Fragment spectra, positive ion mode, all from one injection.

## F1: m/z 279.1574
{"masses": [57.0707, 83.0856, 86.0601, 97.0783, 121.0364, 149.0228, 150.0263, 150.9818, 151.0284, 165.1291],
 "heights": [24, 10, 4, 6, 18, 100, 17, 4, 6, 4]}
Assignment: Fragment formulas: 149.0228 C8H5O3+, 83.0856 C6H11+, 57.0707 C4H9+. C16H23O4+; most likely C16H22O4 as [M+H]+. No structure assigned. Likely class: Benzene and substituted derivatives. (p = 1.00). Observed at 1221 s.
Structure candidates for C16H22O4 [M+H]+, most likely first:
  Dibutyl phthalate, CCCCOC(=O)c1ccccc1C(=O)OCCCC, p=0.07
  Octyl hydrogen phthalate, CCCCCCCCOC(=O)c1ccccc1C(=O)O, p=0.04
  Diisobutyl phthalate, CC(C)COC(=O)c1ccccc1C(=O)OCC(C)C, p=0.04
  Butyl isobutyl phthalate, CCCCOC(=O)c1ccccc1C(=O)OCC(C)C, p=0.03
  something else, p=0.82

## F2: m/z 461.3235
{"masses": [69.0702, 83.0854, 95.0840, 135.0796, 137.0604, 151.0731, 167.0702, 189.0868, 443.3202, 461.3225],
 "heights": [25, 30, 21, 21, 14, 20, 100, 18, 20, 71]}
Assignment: The ion is C28H45O5+. (p = 0.91). Observed at 1231 s.
Structure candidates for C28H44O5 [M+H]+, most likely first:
  COc1c(O)cc(C)c2c1CCC(C)(CCC=C(C)CCC=C(C)CCC(O)C(C)(C)O)O2, p=0.09
  C=C(CC(O)C(C)C1CCC2(O)C3=CC(=O)C4CC(O)C(O)CC4(C)C3CCC12C)C(C)C, p=0.07
  something else, p=0.84

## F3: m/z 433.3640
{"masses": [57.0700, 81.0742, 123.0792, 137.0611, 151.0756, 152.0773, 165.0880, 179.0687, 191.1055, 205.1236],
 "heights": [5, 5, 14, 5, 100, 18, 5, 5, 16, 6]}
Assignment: C28H49O3+; most likely C28H48O3 as [M+H]+. No structure assigned. Likely class: Prenol lipids. (p = 0.91). Observed at 1253 s.
Structure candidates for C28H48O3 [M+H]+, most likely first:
  13'-Hydroxy-gamma-tocopherol, Cc1c(O)cc2c(c1C)OC(C)(CCCC(C)CCCC(C)CCCC(C)CO)CC2, p=0.30
  Cc1cc(O)c(C)c2c1OC(C)(CCCC(C)CCCC(C)CCCC(C)CO)CC2 (in silico), p=0.04
  something else, p=0.66

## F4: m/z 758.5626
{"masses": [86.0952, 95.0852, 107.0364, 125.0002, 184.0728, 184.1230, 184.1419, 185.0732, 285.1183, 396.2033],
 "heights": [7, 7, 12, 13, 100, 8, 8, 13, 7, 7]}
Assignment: [M+H]+ of PC 34:2, C42H80NO8P (rule-based lipid annotation). Observed at 1333 s.

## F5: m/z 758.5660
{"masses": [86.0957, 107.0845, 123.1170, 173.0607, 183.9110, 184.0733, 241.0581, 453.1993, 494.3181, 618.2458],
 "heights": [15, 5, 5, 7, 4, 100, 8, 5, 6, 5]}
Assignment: Lipid: PC 34:2 (C42H80NO8P, [M+H]+). Observed at 1364 s.

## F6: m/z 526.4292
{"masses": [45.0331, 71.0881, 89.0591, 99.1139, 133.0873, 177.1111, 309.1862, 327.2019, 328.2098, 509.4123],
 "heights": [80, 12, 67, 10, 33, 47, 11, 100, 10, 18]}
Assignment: The ion is C27H60NO8+. Likely class: Organooxygen compounds. (p = 0.96). Observed at 1383 s.

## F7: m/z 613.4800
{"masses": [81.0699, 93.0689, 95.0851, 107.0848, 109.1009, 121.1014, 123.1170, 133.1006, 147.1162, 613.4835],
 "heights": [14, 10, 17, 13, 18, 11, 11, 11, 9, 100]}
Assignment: The ion is C39H65O5+. Likely class: Glycerolipids. (p = 1.00). Observed at 1426 s.

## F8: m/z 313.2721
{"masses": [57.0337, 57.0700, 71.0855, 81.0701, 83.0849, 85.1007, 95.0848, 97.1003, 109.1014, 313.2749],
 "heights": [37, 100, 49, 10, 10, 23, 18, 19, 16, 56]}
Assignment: Fragments: 85.1007 C6H13+, 71.0855 C5H11+, 57.0700 C4H9+, 57.0337 C3H5O+. The ion is C19H37O3+. Likely class: Glycerolipids. (p = 1.00). Observed at 1447 s.

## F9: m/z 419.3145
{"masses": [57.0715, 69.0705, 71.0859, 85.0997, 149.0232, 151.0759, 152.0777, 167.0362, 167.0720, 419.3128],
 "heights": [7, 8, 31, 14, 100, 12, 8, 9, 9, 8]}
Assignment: Fragment formulas: 151.0759 C9H11O2+, 149.0232 C8H5O3+, 71.0859 C5H11+, 69.0705 C5H9+. The ion is C26H43O4+. Likely class: Benzene and substituted derivatives. (p = 1.00). Observed at 1520 s.
Structure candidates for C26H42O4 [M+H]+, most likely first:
  Diisononyl phthalate, CC(C)CCCCCCOC(=O)c1ccccc1C(=O)OCCCCCCC(C)C, p=0.06
  bis(4,5,5-trimethylhexyl) benzene-1,2-dicarboxylate, CC(CCCOC(=O)c1ccccc1C(=O)OCCCC(C)C(C)(C)C)C(C)(C)C, p=0.04
  Octyl decyl phthalate, CCCCCCCCCCOC(=O)c1ccccc1C(=O)OCCCCCCCC, p=0.04
  something else, p=0.86

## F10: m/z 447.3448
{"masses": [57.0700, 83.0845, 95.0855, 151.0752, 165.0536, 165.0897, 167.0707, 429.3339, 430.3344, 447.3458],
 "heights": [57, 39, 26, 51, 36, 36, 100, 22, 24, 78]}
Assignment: Peaks explained: 167.0707 C9H11O3+, 165.0897 C10H13O2+, 165.0536 C9H9O3+, 151.0752 C9H11O2+, 83.0845 C6H11+, 57.0700 C4H9+. Tentative composition C28H47O4+. (p = 0.82). Observed at 1525 s.

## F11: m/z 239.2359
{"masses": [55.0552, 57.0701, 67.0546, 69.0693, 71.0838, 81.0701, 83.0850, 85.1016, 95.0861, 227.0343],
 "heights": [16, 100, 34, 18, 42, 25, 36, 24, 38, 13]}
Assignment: The ion is C16H31O+. (p = 1.00). Observed at 1525 s.

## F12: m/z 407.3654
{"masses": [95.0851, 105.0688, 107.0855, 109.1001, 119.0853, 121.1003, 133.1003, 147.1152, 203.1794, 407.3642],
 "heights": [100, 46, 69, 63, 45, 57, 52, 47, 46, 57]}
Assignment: The ion is C30H47+. (p = 0.93). Observed at 1536 s.

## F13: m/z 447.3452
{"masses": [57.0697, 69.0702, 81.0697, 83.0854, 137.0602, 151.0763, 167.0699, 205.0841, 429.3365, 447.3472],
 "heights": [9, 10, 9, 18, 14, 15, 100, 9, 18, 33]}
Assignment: Peaks explained: 429.3365 C28H45O3+, 167.0699 C9H11O3+. The ion is C28H47O4+. (p = 0.91). Observed at 1545 s.

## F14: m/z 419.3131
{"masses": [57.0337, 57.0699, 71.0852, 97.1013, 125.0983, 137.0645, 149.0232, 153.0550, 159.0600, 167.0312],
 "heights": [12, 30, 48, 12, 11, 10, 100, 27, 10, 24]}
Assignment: Main product ions: 149.0232 C8H5O3+, 71.0852 C5H11+, 57.0699 C4H9+. The ion is C26H43O4+. Likely class: Benzene and substituted derivatives. (p = 0.99). Observed at 1567 s.
Structure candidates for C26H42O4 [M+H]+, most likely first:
  bis(4,6-dimethylheptyl) benzene-1,2-dicarboxylate, CC(C)CC(C)CCCOC(=O)c1ccccc1C(=O)OCCCC(C)CC(C)C, p=0.10
  Diisononyl phthalate, CC(C)CCCCCCOC(=O)c1ccccc1C(=O)OCCCCCCC(C)C, p=0.06
  bis(2,6-dimethylheptyl) benzene-1,2-dicarboxylate, CC(C)CCCC(C)COC(=O)c1ccccc1C(=O)OCC(C)CCCC(C)C, p=0.05
  bis(5-ethylheptyl) benzene-1,2-dicarboxylate, CCC(CC)CCCCOC(=O)c1ccccc1C(=O)OCCCCC(CC)CC, p=0.04
  CCCCC(C)CCCOC(=O)c1ccccc1C(=O)OCCCCCCC(C)C, p=0.03
  something else, p=0.72

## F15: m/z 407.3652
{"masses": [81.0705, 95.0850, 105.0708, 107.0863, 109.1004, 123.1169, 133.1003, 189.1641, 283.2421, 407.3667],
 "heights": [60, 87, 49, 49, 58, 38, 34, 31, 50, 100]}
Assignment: The ion is C30H47+. (p = 0.97). Observed at 1569 s.

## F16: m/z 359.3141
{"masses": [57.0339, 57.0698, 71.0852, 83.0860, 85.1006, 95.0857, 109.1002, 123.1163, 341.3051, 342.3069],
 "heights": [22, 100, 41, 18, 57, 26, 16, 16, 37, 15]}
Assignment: Losses: H2O (water) to 341.3051. C21H42O4, [M+H]+: MG 18:0 or an isomer (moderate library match). Branching and the place of the chain on the backbone are not determined. Observed at 1578 s.

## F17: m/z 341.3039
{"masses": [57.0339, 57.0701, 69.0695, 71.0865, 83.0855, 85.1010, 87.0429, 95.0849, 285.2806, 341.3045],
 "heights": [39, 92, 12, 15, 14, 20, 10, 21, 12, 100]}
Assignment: The ion is C21H41O3+. Likely class: Glycerolipids. (p = 1.00). Observed at 1579 s.

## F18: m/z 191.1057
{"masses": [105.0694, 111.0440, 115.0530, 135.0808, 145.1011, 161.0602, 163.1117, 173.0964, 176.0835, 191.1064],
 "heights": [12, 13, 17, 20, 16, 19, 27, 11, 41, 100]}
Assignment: Fragment formulas: 163.1117 C11H15O+, 161.0602 C10H9O2+, 135.0808 C9H11O+. The ion is C12H15O2+. (p = 0.99). Observed at 1593 s.

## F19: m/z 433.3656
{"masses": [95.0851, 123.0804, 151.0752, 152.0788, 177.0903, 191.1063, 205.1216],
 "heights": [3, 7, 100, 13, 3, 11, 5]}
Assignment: Fragments: 205.1216 C13H17O2+, 191.1063 C12H15O2+, 151.0752 C9H11O2+, 123.0804 C8H11O+. C28H49O3+; most likely C28H48O3 as [M+H]+. No structure assigned. (p = 0.96). Observed at 1594 s.
Structure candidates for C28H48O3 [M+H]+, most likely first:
  13'-Hydroxy-gamma-tocopherol, Cc1c(O)cc2c(c1C)OC(C)(CCCC(C)CCCC(C)CCCC(C)CO)CC2, p=0.30
  Cc1cc(O)c(C)c2c1OC(C)(CCCC(C)CCCC(C)CCCC(C)CO)CC2 (in silico), p=0.04
  something else, p=0.66

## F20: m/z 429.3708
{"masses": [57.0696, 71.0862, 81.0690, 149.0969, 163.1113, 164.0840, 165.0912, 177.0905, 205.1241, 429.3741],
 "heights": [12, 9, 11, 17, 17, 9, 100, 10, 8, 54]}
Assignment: Assigned ions: 165.0912 C10H13O2+, 163.1113 C11H15O+. The ion is C29H49O2+. Likely class: Prenol lipids. (p = 0.99). Observed at 1612 s.
Structure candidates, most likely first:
  Cc1c(C)c2c(c(C)c1O)C=CC(C)(CCCC(C)CCCC(C)CCCC(C)C)O2 as [M+H]+, p=0.12
  Tocopherylquinone, CC1=C(C)C(=O)C(CCC(C)(O)CCCC(C)CCCC(C)CCCC(C)C)=C(C)C1=O as [M+H-H2O]+, p=0.09
  Cc1c(C)c2c(c(C)c1O)CCC(C)(CCCC(C)CCCC(C)CCCC(C)(C)O)O2 as [M+H-H2O]+, p=0.04
  13-hydroxy-alpha-tocopherol, Cc1c(C)c2c(c(C)c1O)CCC(C)(CCCC(C)CCCC(C)CCCC(C)CO)O2 as [M+H-H2O]+, p=0.03
  something else, p=0.72

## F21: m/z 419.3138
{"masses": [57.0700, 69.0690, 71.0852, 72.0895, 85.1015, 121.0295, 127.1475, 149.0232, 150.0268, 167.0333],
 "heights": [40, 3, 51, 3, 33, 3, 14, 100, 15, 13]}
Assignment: Tentative: Diisononyl phthalate (C26H42O4, [M+H]+), CC(C)CCCCCCOC(=O)c1ccccc1C(=O)OCCCCCCC(C)C, or a close isomer. (Benzenoids / Benzene and substituted derivatives). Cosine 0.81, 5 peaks. Observed at 1613 s.

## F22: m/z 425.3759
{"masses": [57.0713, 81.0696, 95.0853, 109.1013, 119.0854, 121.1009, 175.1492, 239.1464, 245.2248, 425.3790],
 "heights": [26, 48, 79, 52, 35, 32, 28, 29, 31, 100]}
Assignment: The ion is C30H49O+. (p = 0.99). Observed at 1615 s.

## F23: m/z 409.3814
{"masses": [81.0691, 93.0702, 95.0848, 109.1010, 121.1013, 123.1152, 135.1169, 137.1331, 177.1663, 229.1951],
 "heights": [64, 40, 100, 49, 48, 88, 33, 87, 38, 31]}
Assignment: The ion is C30H49+. (p = 1.00). Observed at 1630 s.

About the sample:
Source: Nepenthes x ventrata
MS platform: Bruker Daltonics maXis series
Study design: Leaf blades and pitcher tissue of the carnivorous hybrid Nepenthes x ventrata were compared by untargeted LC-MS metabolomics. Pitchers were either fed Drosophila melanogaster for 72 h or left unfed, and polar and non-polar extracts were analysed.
This injection: treatment: fed Drosophila melanogaster; time: 72 h; method: concentrated injection, positive mode; material: leaf blade; extract: polar (methanol buffer)
Project: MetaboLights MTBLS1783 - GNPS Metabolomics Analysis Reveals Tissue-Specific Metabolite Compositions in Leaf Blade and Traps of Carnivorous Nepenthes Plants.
Keywords: GNPS Metabolomics MetaboLights
